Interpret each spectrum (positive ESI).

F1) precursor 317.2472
++++ (>50%):
317.247 [C21H33O2+ (precursor)]
+++ (20-50%):
81.034 [C5H5O+] 99.081 [C6H11O+]
++ (5-20%):
79.055 [C6H7+] 81.070 [C6H9+] 83.049 [C5H7O+] 91.054 [C7H7+] 93.069 [C7H9+] 95.085 [C7H11+] 105.070 [C8H9+] 117.069 [C9H9+] 121.065 [C8H9O+] 127.112 [C8H15O+] 131.088 133.099 135.083 135.118 [C10H15+] 153.126 185.132 [C14H17+] 203.143 [C14H19O+]
+ (<5%):
97.064 [C6H9O+] 100.083 107.084 109.101 [C8H13+] 119.086 [C9H11+] 121.100 [C9H13+] 137.093 143.091 147.120 151.112 [C10H15O+] 154.133 157.100 [C12H13+] 159.117 [C12H15+] 161.131 181.123 [C11H17O2+] 299.241
Annotation: Composition C21H33O2+; not identified further. It comes off at 231 s.
Chance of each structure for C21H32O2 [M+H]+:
  CCCCCC(=O)C=CC=CCCCCCCCc1ccco1 (in silico): 0.11
  none of these: 0.89

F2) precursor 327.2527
++++ (>50%):
81.070 [C6H9+] 95.085 [C7H11+]
+++ (20-50%):
79.055 [C6H7+] 93.070 [C7H9+] 107.085 [C8H11+] 109.101 [C8H13+] 121.101 [C9H13+] 135.116 [C10H15+] 149.132 [C11H17+]
++ (5-20%):
83.085 [C6H11+] 91.054 [C7H7+] 94.074 95.049 [C6H7O+] 96.091 97.102 105.070 [C8H9+] 111.079 [C7H11O+] 119.085 [C9H11+] 122.104 123.116 [C9H15+] 133.099 189.161 249.222 [C17H29O+] 270.244 309.242 [C19H33O3+]
+ (<5%):
82.073 103.038 110.107 137.135 147.116 163.149 [C12H19+] 190.167 205.197 231.204 310.246 310.269
Annotation: Likely formula C19H34O4 ([M+H]+, ion C19H35O4+). Class: Fatty Acyls. It comes off at 241 s.
Chance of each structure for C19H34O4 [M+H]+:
  Avocadyne Acetate, C#CCCCCCCCCCCCC(O)CC(O)COC(C)=O: 0.30
  1,2-dihydroxyheptadec-16-yn-4-yl acetate, C#CCCCCCCCCCCCC(CC(O)CO)OC(C)=O: 0.05
  none of these: 0.65

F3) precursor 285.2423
++++ (>50%):
81.070 [C6H9+] 95.086 [C7H11+]
+++ (20-50%):
79.054 [C6H7+] 93.069 [C7H9+] 107.085 [C8H11+] 109.103 121.101 [C9H13+] 135.117 [C10H15+] 149.134
++ (5-20%):
80.056 82.073 83.087 91.053 [C7H7+] 94.073 96.089 97.068 97.100 [C7H13+] 119.088 123.117 [C9H15+] 133.099 163.146 177.163 187.155 231.212 249.223
+ (<5%):
77.038 147.115 151.152 155.998 175.143 189.165 203.188 242.056 253.176 257.077 267.224
Annotation: Composition C17H33O3+; not identified further. It comes off at 220 s.

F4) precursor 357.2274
++++ (>50%):
177.164 [C13H21+]
+++ (20-50%):
81.070 [C6H9+] 93.068 95.085 [C7H11+] 107.086 [C8H11+] 109.100 [C8H13+] 121.100 [C9H13+] 135.116 [C10H15+]
++ (5-20%):
79.053 91.055 [C7H7+] 96.090 97.064 [C6H9O+] 97.102 [C7H13+] 99.079 117.071 123.116 [C9H15+] 131.083 133.098 136.121 145.103 149.132 [C11H17+] 161.131 163.147 [C12H19+] 175.152 178.167 195.141 195.175 201.165 237.182 297.208 319.265 320.266 337.268 355.242
+ (<5%):
277.249 296.234
Annotation: Likely formula C19H32O6 ([M+H]+, ion C19H33O6+). It comes off at 228 s.

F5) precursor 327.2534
++++ (>50%):
81.070 [C6H9+] 95.086 [C7H11+] 135.117 [C10H15+]
+++ (20-50%):
79.054 [C6H7+] 93.069 [C7H9+] 107.085 [C8H11+] 109.102 [C8H13+] 121.101 [C9H13+] 123.117 [C9H15+] 270.249
++ (5-20%):
77.039 [C6H5+] 83.086 [C6H11+] 91.054 [C7H7+] 96.089 97.066 97.102 109.062 111.081 [C7H11O+] 119.089 131.084 133.102 137.133 [C10H17+] 147.118 149.135 155.084 161.059 212.236 215.180 228.233 249.219 [C17H29O+] 252.233 253.231 267.237 280.098 309.242 310.273
Annotation: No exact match. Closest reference: Avocadene 1-acetate, C=CCCCCCCCCCCCC(O)CC(O)COC(C)=O ([M+H-H2O]+ 311.2581), shifted by +15.9949 (+O). Ion formula C19H35O4+. The link is tentative. It comes off at 242 s.

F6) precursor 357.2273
++++ (>50%):
95.086 [C7H11+] 177.163 [C13H21+]
+++ (20-50%):
79.054 [C6H7+] 81.070 [C6H9+] 83.085 [C6H11+] 93.070 [C7H9+] 107.086 [C8H11+] 121.101 [C9H13+] 135.116 [C10H15+] 149.134 319.264
++ (5-20%):
77.040 81.035 91.053 [C7H7+] 95.049 [C6H7O+] 97.068 97.102 99.080 [C6H11O+] 109.102 [C8H13+] 111.080 [C7H11O+] 123.115 125.092 131.080 133.105 143.089 147.118 151.110 178.165 191.178 195.140 205.197 237.187 277.252 289.254 301.254 320.268
Annotation: Likely formula C19H32O6 ([M+H]+, ion C19H33O6+). It comes off at 229 s.

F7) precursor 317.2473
++++ (>50%):
81.034 [C5H5O+]
+++ (20-50%):
95.049 [C6H7O+] 317.248 [C21H33O2+ (precursor)]
++ (5-20%):
79.055 [C6H7+] 81.070 [C6H9+] 85.028 [C4H5O2+] 95.083 97.063 107.085 [C8H11+] 109.100 [C8H13+] 119.087 121.065 [C8H9O+] 121.103 123.043 131.084 133.098 147.117 [C11H15+] 161.098 179.179 [C13H23+] 193.126 205.191 206.128 217.192 281.227 [C21H29+] 299.236 [C21H31O+] 315.225
+ (<5%):
76.039 82.037 85.065 [C5H9O+] 85.100 93.071 105.070 [C8H9+] 133.068 136.082 187.110 [C13H15O+] 187.146
Annotation: Composition C21H33O2+; not identified further. It comes off at 240 s.

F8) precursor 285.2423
++++ (>50%):
81.070 [C6H9+] 95.085 [C7H11+]
+++ (20-50%):
93.070 [C7H9+] 107.086 109.101 [C8H13+] 121.101 [C9H13+] 135.116 [C10H15+] 149.132 [C11H17+]
++ (5-20%):
79.055 83.086 91.055 [C7H7+] 96.088 97.101 [C7H13+] 119.086 [C9H11+] 123.117 [C9H15+] 133.102 [C10H13+] 137.132 [C10H17+] 161.132 175.145 189.161 231.208 249.223
+ (<5%):
82.075 87.042 95.048 97.064 [C6H9O+] 105.042 105.068 110.105 111.114 147.116 150.135 151.149 163.148 213.183 267.233
Annotation: Composition C17H33O3+; not identified further. It comes off at 219 s.

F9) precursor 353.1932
++++ (>50%):
353.193 [C17H30NaO6+ (precursor)]
+++ (20-50%):
293.172 [C15H26NaO4+]
++ (5-20%):
95.086 [C7H11+] 133.085 [C6H13O3+] 151.149 [C11H19+] 195.122 [C8H19O5+] 294.242 336.289 351.217
+ (<5%):
81.033 [C5H5O+] 81.069 [C6H9+] 83.048 [C5H7O+] 89.060 [C4H9O2+] 99.079 [C6H11O+] 105.070 [C8H9+] 107.067 109.100 [C8H13+] 128.070 135.118 152.154 165.127 [C11H17O+] 193.120 [C10H18NaO2+] 196.129 211.170 [C13H23O2+] 217.194 [C16H25+] 233.187 [C14H26NaO+] 234.216 271.193 291.191 [C16H28NaO3+] 294.175 295.244 315.230 333.236 334.273 335.276 337.295
Annotation: Likely formula C17H30O6 ([M+Na]+, ion C17H30NaO6+). It comes off at 238 s.
Chance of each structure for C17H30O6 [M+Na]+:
  CCCCCCCCC(OC(C)=O)C(COC(C)=O)OC(C)=O (in silico): 0.05
  2,2-bis(acetyloxymethyl)nonyl acetate, CCCCCCCC(COC(C)=O)(COC(C)=O)COC(C)=O: 0.05
  none of these: 0.90

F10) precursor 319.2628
++++ (>50%):
81.070 [C6H9+] 91.055 93.070 [C7H9+] 95.086 [C7H11+] 113.060 [C6H9O2+] 319.263 [C21H35O2+ (precursor)]
+++ (20-50%):
79.055 [C6H7+] 81.034 [C5H5O+] 95.049 [C6H7O+] 107.086 [C8H11+] 109.101 [C8H13+] 119.085 [C9H11+] 121.100 123.116 [C9H15+] 131.085 [C10H11+] 133.101 [C10H13+] 137.132 [C10H17+] 147.115 161.133 [C12H17+] 175.146 177.163 [C13H21+] 301.249 317.244
++ (5-20%):
83.085 [C6H11+] 99.081 [C6H11O+] 105.044 105.069 [C8H9+] 135.113 145.102 [C11H13+] 149.095 [C10H13O+] 149.134 159.120 173.130 189.164 [C14H21+] 201.163 [C15H21+] 219.174 [C15H23O+]
Annotation: Composition C21H35O2+; not identified further. It comes off at 224 s.

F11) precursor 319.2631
++++ (>50%):
81.069 [C6H9+] 91.054 [C7H7+] 93.071 [C7H9+] 95.086 [C7H11+] 119.084 [C9H11+] 319.264 [C21H35O2+ (precursor)]
+++ (20-50%):
79.055 81.036 87.044 [C4H7O2+] 95.049 [C6H7O+] 99.079 105.071 107.085 [C8H11+] 109.101 [C8H13+] 113.060 [C6H9O2+] 117.074 121.101 [C9H13+] 123.116 [C9H15+] 131.085 [C10H11+] 133.102 145.101 [C11H13+] 149.132 [C11H17+] 171.120 187.147 [C14H19+] 201.160 256.263 301.251 [C21H33O+] 317.246
++ (5-20%):
83.085 [C6H11+] 110.102 121.063 125.095 [C8H13O+] 137.129 149.096 [C10H13O+] 173.134 219.174 [C15H23O+]
Annotation: Composition C21H35O2+; not identified further. It comes off at 226 s.

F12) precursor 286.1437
++++ (>50%):
201.053 [C12H9O3+] 286.144 [C17H20NO3+ (precursor)]
+++ (20-50%):
115.054 [C9H7+] 135.044 [C8H7O2+]
++ (5-20%):
88.075 143.049 [C10H7O+] 151.102 171.043 [C11H7O2+] 173.059 [C11H9O2+] 202.055
+ (<5%):
81.068 87.080 93.071 95.084 106.088 112.075 [C6H10NO+] 113.059 116.060 116.969 121.102 136.045 143.083 145.059 147.120 159.048 162.138 167.104 172.929 173.132 189.167 198.129 199.146 200.079 226.213 269.119 284.169
Annotation: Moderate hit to Piperine, O=C(C=CC=Cc1ccc2c(c1)OCO2)N1CCCCC1; C17H19NO3 as [M+H]+. The formula is firmer than the structure. It comes off at 216 s.

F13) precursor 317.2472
++++ (>50%):
317.247 [C21H33O2+ (precursor)]
+++ (20-50%):
99.081 [C6H11O+]
++ (5-20%):
81.034 [C5H5O+] 81.071 [C6H9+] 83.050 [C5H7O+] 91.054 [C7H7+] 93.071 [C7H9+] 95.084 119.085 [C9H11+] 121.063 127.112 [C8H15O+] 153.127 [C10H17O+] 203.143 [C14H19O+] 299.238 [C21H31O+]
+ (<5%):
79.053 [C6H7+] 82.036 85.063 95.050 [C6H7O+] 97.062 100.086 105.070 [C8H9+] 107.051 107.085 [C8H11+] 109.101 [C8H13+] 121.101 [C9H13+] 131.086 [C10H11+] 133.100 [C10H13+] 135.080 [C9H11O+] 135.117 [C10H15+] 147.083 149.097 159.117 [C12H15+] 161.132 [C12H17+] 171.116 [C13H15+] 185.133 [C14H17+] 315.228
Annotation: Composition C21H33O2+; not identified further. It comes off at 230 s.

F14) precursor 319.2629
++++ (>50%):
81.069 [C6H9+] 95.086 [C7H11+] 107.086 [C8H11+] 109.101 [C8H13+] 113.060 [C6H9O2+] 319.264 [C21H35O2+ (precursor)]
+++ (20-50%):
81.034 [C5H5O+] 87.044 [C4H7O2+] 91.055 [C7H7+] 93.070 [C7H9+] 95.049 [C6H7O+] 105.070 [C8H9+] 119.087 121.101 [C9H13+] 123.117 [C9H15+] 131.084 135.081 145.102 147.117 [C11H15+] 159.118 175.148 [C13H19+] 219.173 [C15H23O+] 301.251 [C21H33O+] 302.254
++ (5-20%):
79.054 [C6H7+] 117.071 [C9H9+] 133.099 135.115 149.133 [C11H17+] 161.133 [C12H17+] 171.114 173.131 187.149 203.180 215.185 259.243 [C19H31+]
Annotation: Composition C21H35O2+; not identified further. It comes off at 225 s.

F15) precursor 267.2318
++++ (>50%):
95.085 [C7H11+] 267.232 [C17H31O2+ (precursor)]
+++ (20-50%):
81.069 [C6H9+] 93.069 [C7H9+] 109.100 [C8H13+] 121.100 [C9H13+] 149.132 [C11H17+] 249.222
++ (5-20%):
80.062 83.049 [C5H7O+] 83.086 [C6H11+] 107.084 111.081 111.118 113.093 123.115 135.116 [C10H15+] 137.134 161.133 191.176 231.209 [C17H27+] 248.140
+ (<5%):
99.045 [C5H7O2+] 99.080 101.056 122.107 138.136 147.120 174.980 185.155 204.041 205.186 225.219 232.216 250.224 265.146
Annotation: Composition C17H31O2+; not identified further. It comes off at 219 s.

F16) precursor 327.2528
++++ (>50%):
81.070 [C6H9+] 95.085 [C7H11+]
+++ (20-50%):
93.070 [C7H9+] 107.086 [C8H11+] 109.101 [C8H13+] 121.100 [C9H13+] 135.116 [C10H15+]
++ (5-20%):
79.054 [C6H7+] 83.085 [C6H11+] 91.056 96.089 97.063 97.103 105.043 105.070 [C8H9+] 110.106 123.119 133.102 136.124 149.134 161.132 [C12H17+] 231.208 249.220 [C17H29O+] 270.246 309.245
+ (<5%):
79.114 82.074 99.080 109.069 119.084 [C9H11+] 137.131 147.118 163.151 175.150 310.271 325.219
Annotation: Likely formula C19H34O4 ([M+H]+, ion C19H35O4+). It comes off at 241 s.
Chance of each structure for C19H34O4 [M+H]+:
  Avocadyne Acetate, C#CCCCCCCCCCCCC(O)CC(O)COC(C)=O: 0.30
  1,2-dihydroxyheptadec-16-yn-4-yl acetate, C#CCCCCCCCCCCCC(CC(O)CO)OC(C)=O: 0.05
  none of these: 0.65

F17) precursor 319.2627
++++ (>50%):
81.070 [C6H9+] 93.070 [C7H9+] 95.085 [C7H11+] 113.059 [C6H9O2+] 301.250 [C21H33O+] 319.262 [C21H35O2+ (precursor)]
+++ (20-50%):
79.054 [C6H7+] 81.033 [C5H5O+] 87.044 [C4H7O2+] 91.055 [C7H7+] 105.070 [C8H9+] 107.086 [C8H11+] 109.102 119.086 [C9H11+] 121.101 [C9H13+] 123.116 [C9H15+] 131.086 [C10H11+] 133.101 [C10H13+] 135.117 [C10H15+] 145.101 [C11H13+] 149.132 [C11H17+] 161.132 [C12H17+]
++ (5-20%):
83.085 [C6H11+] 95.048 117.069 [C9H9+] 137.131 147.116 [C11H15+] 159.116 [C12H15+] 175.148 [C13H19+] 187.148 [C14H19+] 189.165 219.175 [C15H23O+] 245.226 [C18H29+] 257.227 [C19H29+] 302.252 317.247
Annotation: Composition C21H35O2+; not identified further. It comes off at 227 s.

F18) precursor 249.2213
++++ (>50%):
249.222 [C17H29O+ (precursor)]
+++ (20-50%):
81.070 [C6H9+] 95.085 [C7H11+] 109.101 [C8H13+] 149.131
++ (5-20%):
79.055 [C6H7+] 83.084 93.069 [C7H9+] 96.089 97.063 97.100 119.086 [C9H11+] 121.103 123.116 [C9H15+] 124.115 133.104 137.130 147.114 161.130 201.158
+ (<5%):
95.049 [C6H7O+] 105.070 [C8H9+] 117.066 123.076 125.098 129.064 133.073 135.117 [C10H15+] 139.107 151.148 [C11H19+] 155.967 190.176 191.177 193.121 231.214 240.097
Annotation: Composition C17H29O+; not identified further. This ion alone may not settle the call. It comes off at 219 s.

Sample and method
Organism or sample type: Homo sapiens
Mass spectrometer: maXis
Preparation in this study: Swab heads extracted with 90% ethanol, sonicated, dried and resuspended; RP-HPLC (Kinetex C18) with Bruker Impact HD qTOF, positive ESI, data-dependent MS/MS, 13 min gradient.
Sample metadata: extract: 90% ethanol; material: feces (swab extract); method: RP C18 LC-MS/MS positive, maXis qTOF
Data set: AMG 500 antibiotics 09222016
